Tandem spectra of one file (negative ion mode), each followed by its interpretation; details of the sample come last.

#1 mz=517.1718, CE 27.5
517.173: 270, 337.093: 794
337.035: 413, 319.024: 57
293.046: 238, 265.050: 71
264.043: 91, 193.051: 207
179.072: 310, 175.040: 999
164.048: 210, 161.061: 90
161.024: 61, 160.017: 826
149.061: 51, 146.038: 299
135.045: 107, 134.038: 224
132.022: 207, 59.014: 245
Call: Likely formula C26H30O11 ([M-H]-, ion C26H29O11-).
Peaks: 59.014: C2H3O2-; 134.038: C8H6O2-•; 135.045: C8H7O2-; 146.038: C9H6O2-•; 149.061: C9H9O2-; 161.024: C9H5O3-; 161.061: C10H9O2-; 164.048: C9H8O3-•; 175.040: C10H7O3-; 179.072: C10H11O3-; 193.051: C10H9O4-; 265.050: C16H9O4-; 293.046: C17H9O5-; 337.093: C16H17O8- (loss of C10H12O3); 517.173: precursor

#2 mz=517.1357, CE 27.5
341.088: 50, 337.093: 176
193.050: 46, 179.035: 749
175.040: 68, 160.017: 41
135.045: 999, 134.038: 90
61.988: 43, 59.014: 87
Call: Likely formula C25H26O12 ([M-H]-, ion C25H25O12-). Class: Cinnamic acids and derivatives.
Peaks: 59.014: C2H3O2-; 135.045: C8H7O2-; 175.040: C10H7O3-; 179.035: C9H7O4-; 193.050: C10H9O4-; 337.093: C16H17O8- (loss of C9H8O4); 341.088: C15H17O9- (loss of C10H8O3)

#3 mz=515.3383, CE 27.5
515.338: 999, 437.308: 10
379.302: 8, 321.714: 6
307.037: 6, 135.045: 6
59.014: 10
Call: Composition C31H47O6-; not identified further.
Peaks: 59.014: C2H3O2-; 135.045: C8H7O2-; 379.302: C27H39O- (loss of C4H8O5); 437.308: C29H41O3- (loss of C2H6O3); 515.338: precursor

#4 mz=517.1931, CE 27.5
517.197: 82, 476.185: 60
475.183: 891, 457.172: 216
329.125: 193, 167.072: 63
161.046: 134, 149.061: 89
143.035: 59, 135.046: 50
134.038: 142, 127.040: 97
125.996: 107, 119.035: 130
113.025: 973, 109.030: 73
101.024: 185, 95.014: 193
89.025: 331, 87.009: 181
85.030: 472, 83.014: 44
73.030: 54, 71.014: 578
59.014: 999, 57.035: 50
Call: Composition C23H33O13-; not identified further.
Peaks: 57.035: C3H5O-; 59.014: C2H3O2-; 71.014: C3H3O2-; 73.030: C3H5O2-; 83.014: C4H3O2-; 85.030: C4H5O2-; 87.009: C3H3O3-; 89.025: C3H5O3-; 95.014: C5H3O2-; 101.024: C4H5O3-; 109.030: C6H5O2-; 113.025: C5H5O3-; 119.035: C4H7O4-; 127.040: C6H7O3-; 134.038: C8H6O2-•; 135.046: C8H7O2-; 143.035: C6H7O4-; 149.061: C9H9O2-; 161.046: C6H9O5-; 167.072: C9H11O3-; 329.125: C15H21O8- (loss of C8H12O5); 457.172: C21H29O11- (loss of C2H4O2); 475.183: C21H31O12- (loss of C2H2O); 517.197: precursor

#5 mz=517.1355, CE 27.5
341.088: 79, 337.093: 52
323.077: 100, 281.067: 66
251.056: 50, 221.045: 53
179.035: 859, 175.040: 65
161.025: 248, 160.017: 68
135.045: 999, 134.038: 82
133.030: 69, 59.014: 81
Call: Likely formula C25H26O12 ([M-H]-, ion C25H25O12-). Class: Cinnamic acids and derivatives.
Peaks: 59.014: C2H3O2-; 133.030: C8H5O2-; 135.045: C8H7O2-; 161.025: C9H5O3-; 175.040: C10H7O3-; 179.035: C9H7O4-; 221.045: C11H9O5-; 251.056: C12H11O6-; 281.067: C13H13O7-; 323.077: C15H15O8- (loss of C10H10O4); 337.093: C16H17O8- (loss of C9H8O4); 341.088: C15H17O9- (loss of C10H8O3)

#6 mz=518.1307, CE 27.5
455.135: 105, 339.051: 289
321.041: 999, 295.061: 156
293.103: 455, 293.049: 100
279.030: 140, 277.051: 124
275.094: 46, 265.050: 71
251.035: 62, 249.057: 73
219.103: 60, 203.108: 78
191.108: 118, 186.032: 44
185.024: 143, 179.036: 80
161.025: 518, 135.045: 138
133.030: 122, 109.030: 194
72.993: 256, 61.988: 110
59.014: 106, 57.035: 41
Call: Tentative composition C24H24NO12-.
Peaks: 57.035: C3H5O-; 59.014: C2H3O2-; 72.993: C2HO3-; 109.030: C6H5O2-; 133.030: C8H5O2-; 135.045: C8H7O2-; 161.025: C9H5O3-; 179.036: C9H7O4-; 191.108: C12H15O2-; 203.108: C13H15O2-; 219.103: C13H15O3-; 249.057: C16H9O3-; 265.050: C16H9O4-; 275.094: C15H15O5-; 277.051: C17H9O4-; 293.103: C15H17O6-; 295.061: C17H11O5-; 339.051: C18H11O7- (loss of C6H13NO5)

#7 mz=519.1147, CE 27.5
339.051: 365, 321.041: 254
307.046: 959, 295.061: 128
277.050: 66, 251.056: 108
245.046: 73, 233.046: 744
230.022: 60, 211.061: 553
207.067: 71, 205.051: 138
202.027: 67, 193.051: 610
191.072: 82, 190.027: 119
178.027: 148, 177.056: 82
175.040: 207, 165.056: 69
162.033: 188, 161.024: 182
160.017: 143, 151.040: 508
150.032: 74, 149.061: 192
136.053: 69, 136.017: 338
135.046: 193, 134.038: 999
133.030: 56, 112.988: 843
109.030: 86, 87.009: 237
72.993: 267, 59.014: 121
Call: Likely formula C24H24O13 ([M-H]-, ion C24H23O13-). Class: Cinnamic acids and derivatives.
Peaks: 59.014: C2H3O2-; 72.993: C2HO3-; 87.009: C3H3O3-; 109.030: C6H5O2-; 112.988: C4HO4-; 133.030: C8H5O2-; 134.038: C8H6O2-•; 135.046: C8H7O2-; 136.017: C7H4O3-•; 149.061: C9H9O2-; 151.040: C8H7O3-; 161.024: C9H5O3-; 162.033: C9H6O3-•; 165.056: C9H9O3-; 175.040: C10H7O3-; 177.056: C10H9O3-; 178.027: C9H6O4-•; 190.027: C10H6O4-•; 191.072: C11H11O3-; 193.051: C10H9O4-; 205.051: C11H9O4-; 207.067: C11H11O4-; 211.061: C10H11O5-; 233.046: C12H9O5-; 245.046: C13H9O5-; 251.056: C12H11O6-; 295.061: C17H11O5-; 307.046: C14H11O8-; 339.051: C18H11O7- (loss of C6H12O6)

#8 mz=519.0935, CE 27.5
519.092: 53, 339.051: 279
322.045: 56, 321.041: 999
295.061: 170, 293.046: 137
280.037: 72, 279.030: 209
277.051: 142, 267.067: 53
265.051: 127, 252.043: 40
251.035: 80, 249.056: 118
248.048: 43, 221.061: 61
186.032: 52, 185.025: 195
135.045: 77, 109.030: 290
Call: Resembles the [M-H]- spectrum of Salvianolic acid C (O=C(C=Cc1ccc(O)c2oc(-c3ccc(O)c(O)c3)cc12)OC(Cc1ccc(O)c(O)c1)C(=O)O, m/z 491.0984); the precursor differs by +CO. That gives C27H20O11 ([M-H]-). The link is tentative.
Peaks: 109.030: C6H5O2-; 135.045: C8H7O2-; 221.061: C15H9O2-; 249.056: C16H9O3-; 265.051: C16H9O4-; 267.067: C16H11O4-; 277.051: C17H9O4-; 293.046: C17H9O5-; 295.061: C17H11O5-; 339.051: C18H11O7- (loss of C9H8O4); 519.092: precursor

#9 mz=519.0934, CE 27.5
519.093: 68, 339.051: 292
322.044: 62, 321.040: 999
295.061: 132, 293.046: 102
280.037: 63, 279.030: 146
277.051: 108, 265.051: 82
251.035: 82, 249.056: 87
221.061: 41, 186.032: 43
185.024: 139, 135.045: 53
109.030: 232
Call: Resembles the [M-H]- spectrum of Salvianolic acid C (O=C(C=Cc1ccc(O)c2oc(-c3ccc(O)c(O)c3)cc12)OC(Cc1ccc(O)c(O)c1)C(=O)O, m/z 491.0984); the precursor differs by +CO. So [M-H]- of C27H20O11. The scaffold is a hypothesis.
Peaks: 109.030: C6H5O2-; 135.045: C8H7O2-; 221.061: C15H9O2-; 249.056: C16H9O3-; 265.051: C16H9O4-; 277.051: C17H9O4-; 293.046: C17H9O5-; 295.061: C17H11O5-; 339.051: C18H11O7- (loss of C9H8O4); 519.093: precursor

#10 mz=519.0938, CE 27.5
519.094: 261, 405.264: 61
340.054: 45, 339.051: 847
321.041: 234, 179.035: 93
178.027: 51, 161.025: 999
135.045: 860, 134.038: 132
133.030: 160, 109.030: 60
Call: Likely formula C27H20O11 ([M-H]-, ion C27H19O11-).
Peaks: 109.030: C6H5O2-; 133.030: C8H5O2-; 134.038: C8H6O2-•; 135.045: C8H7O2-; 161.025: C9H5O3-; 179.035: C9H7O4-; 339.051: C18H11O7- (loss of C9H8O4); 519.094: precursor
Possible structures for C27H20O11 [M-H]- (probability): O=C(C=Cc1ccc2c(c1)OC(=O)C(=Cc1ccc(O)c(O)c1)O2)OC(Cc1ccc(O)c(O)c1)C(=O)O (7%); O=C(C=Cc1ccc2c(c1)OC(=Cc1ccc(O)c(O)c1)C(=O)O2)OC(Cc1ccc(O)c(O)c1)C(=O)O (7%); other (86%)

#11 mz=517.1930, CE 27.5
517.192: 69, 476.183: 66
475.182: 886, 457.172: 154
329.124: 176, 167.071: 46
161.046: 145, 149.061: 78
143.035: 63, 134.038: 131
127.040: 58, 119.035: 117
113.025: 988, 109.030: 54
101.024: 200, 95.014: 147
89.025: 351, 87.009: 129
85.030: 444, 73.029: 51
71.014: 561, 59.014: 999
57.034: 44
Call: Composition C23H33O13-; not identified further.
Peaks: 57.034: C3H5O-; 59.014: C2H3O2-; 71.014: C3H3O2-; 73.029: C3H5O2-; 85.030: C4H5O2-; 87.009: C3H3O3-; 89.025: C3H5O3-; 95.014: C5H3O2-; 101.024: C4H5O3-; 109.030: C6H5O2-; 113.025: C5H5O3-; 119.035: C4H7O4-; 127.040: C6H7O3-; 134.038: C8H6O2-•; 143.035: C6H7O4-; 149.061: C9H9O2-; 161.046: C6H9O5-; 167.071: C9H11O3-; 329.124: C15H21O8- (loss of C8H12O5); 457.172: C21H29O11- (loss of C2H4O2); 475.182: C21H31O12- (loss of C2H2O); 517.192: precursor

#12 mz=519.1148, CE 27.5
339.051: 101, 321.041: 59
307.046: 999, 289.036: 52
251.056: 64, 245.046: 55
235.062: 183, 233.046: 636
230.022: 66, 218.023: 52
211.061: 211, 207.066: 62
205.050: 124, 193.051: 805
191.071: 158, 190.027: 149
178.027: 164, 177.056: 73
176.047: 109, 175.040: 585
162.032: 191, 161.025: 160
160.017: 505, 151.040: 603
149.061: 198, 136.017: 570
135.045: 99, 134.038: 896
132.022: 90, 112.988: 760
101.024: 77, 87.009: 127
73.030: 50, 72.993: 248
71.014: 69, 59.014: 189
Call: Composition C24H23O13-; not identified further. Class: Cinnamic acids and derivatives.
Peaks: 59.014: C2H3O2-; 71.014: C3H3O2-; 72.993: C2HO3-; 73.030: C3H5O2-; 87.009: C3H3O3-; 101.024: C4H5O3-; 112.988: C4HO4-; 134.038: C8H6O2-•; 135.045: C8H7O2-; 136.017: C7H4O3-•; 149.061: C9H9O2-; 151.040: C8H7O3-; 161.025: C9H5O3-; 162.032: C9H6O3-•; 175.040: C10H7O3-; 177.056: C10H9O3-; 178.027: C9H6O4-•; 190.027: C10H6O4-•; 191.071: C11H11O3-; 193.051: C10H9O4-; 205.050: C11H9O4-; 207.066: C11H11O4-; 211.061: C10H11O5-; 233.046: C12H9O5-; 235.062: C12H11O5-; 245.046: C13H9O5-; 251.056: C12H11O6-; 289.036: C14H9O7-; 307.046: C14H11O8-; 339.051: C18H11O7- (loss of C6H12O6)
